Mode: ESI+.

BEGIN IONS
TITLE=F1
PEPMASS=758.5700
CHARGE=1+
79.0855 33
85.9513 33
86.0966 174 C5H12N+
92.0847 34
180.8820 35
184.0733 999 C5H15NO4P+
216.9800 36
331.1723 139
389.1640 37
469.9927 36
572.4935 35
END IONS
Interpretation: Level 3: PC 34:2 | C42H80NO8P | [M+H]+. RT 437 s.

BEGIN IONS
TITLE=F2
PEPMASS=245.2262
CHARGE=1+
67.0546 160 C5H7+ loss of C13H22
81.0701 231 C6H9+ loss of C12H20
91.0542 153 C7H7+ loss of C11H22
93.0699 214 C7H9+ loss of C11H20
95.0855 243 C7H11+ loss of C11H18
107.0855 163 C8H11+ loss of C10H18
119.0855 166 C9H11+ loss of C9H18
121.1012 291 C9H13+ loss of C9H16
133.1012 304 C10H13+ loss of C8H16
147.1168 231 C11H15+ loss of C7H14
161.1326 370 C12H17+ loss of C6H12
163.1481 181 C12H19+ loss of C6H10
175.1482 227 C13H19+ loss of C5H10
245.2264 999 C18H29+ (precursor)
END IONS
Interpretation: Ion formula C18H29+; adduct and structure open. Possibly formed in the source. RT 437 s.

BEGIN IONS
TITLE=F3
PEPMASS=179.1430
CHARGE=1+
67.0546 650 C5H7+ loss of C7H12O
79.0545 349 C6H7+ loss of C6H12O
81.0701 999 C6H9+ loss of C6H10O
91.0542 338 C7H7+ loss of C5H12O
93.0699 255 C7H9+ loss of C5H10O
95.0856 842 C7H11+ loss of C5H8O
97.0646 212 C6H9O+ loss of C6H10
109.1013 399 C8H13+ loss of C4H6O
119.0491 260
133.1013 208 C10H13+ loss of C2H6O
155.9754 249
156.9695 211
161.1327 247 C12H17+ loss of H2O
179.1428 664 C12H19O+ (precursor)
END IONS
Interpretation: Ion formula C12H19O+; adduct and structure open. RT 439 s.

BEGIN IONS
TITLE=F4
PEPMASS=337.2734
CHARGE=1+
55.0548 225 C4H7+
57.0340 233 C3H5O+
67.0546 591 C5H7+
69.0702 444 C5H9+
81.0701 822 C6H9+
83.0857 319 C6H11+
93.0700 196 C7H9+
95.0856 780 C7H11+
97.1012 193 C7H13+
107.0855 169 C8H11+
109.1013 472 C8H13+
121.1012 172 C9H13+
123.1168 195 C9H15+
337.2737 999 C21H37O3+ (precursor)
END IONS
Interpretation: Ion formula C21H37O3+; adduct and structure open. RT 441 s.

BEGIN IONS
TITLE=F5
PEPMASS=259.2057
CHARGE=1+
81.0700 91 C6H9+ loss of C12H18O
95.0855 99 C7H11+ loss of C11H16O
105.0702 130 C8H9+ loss of C10H18O
119.0855 70 C9H11+ loss of C9H16O
131.0860 86 C10H11+ loss of C8H16O
145.1009 76 C11H13+ loss of C7H14O
147.1169 93 C11H15+ loss of C7H12O
157.1014 77 C12H13+ loss of C6H14O
161.1329 149 C12H17+ loss of C6H10O
173.1327 87 C13H17+ loss of C5H10O
189.1278 125 C13H17O+ loss of C5H10
199.1482 94 C15H19+ loss of C3H8O
241.1947 344 C18H25+ loss of H2O
259.2058 999 C18H27O+ (precursor)
END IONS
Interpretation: Ion formula C18H27O+; adduct and structure open. RT 442 s.

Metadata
Organism or sample type: Mus musculus
MS platform: Q Exactive
Preparation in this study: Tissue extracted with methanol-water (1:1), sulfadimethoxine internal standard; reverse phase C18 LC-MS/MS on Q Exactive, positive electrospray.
Extract: methanol-water (1:1)
Method: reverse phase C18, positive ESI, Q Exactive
Material: ileum
Study: ABX 3D Mouse Plates 1-16
Keywords: 3DMouse
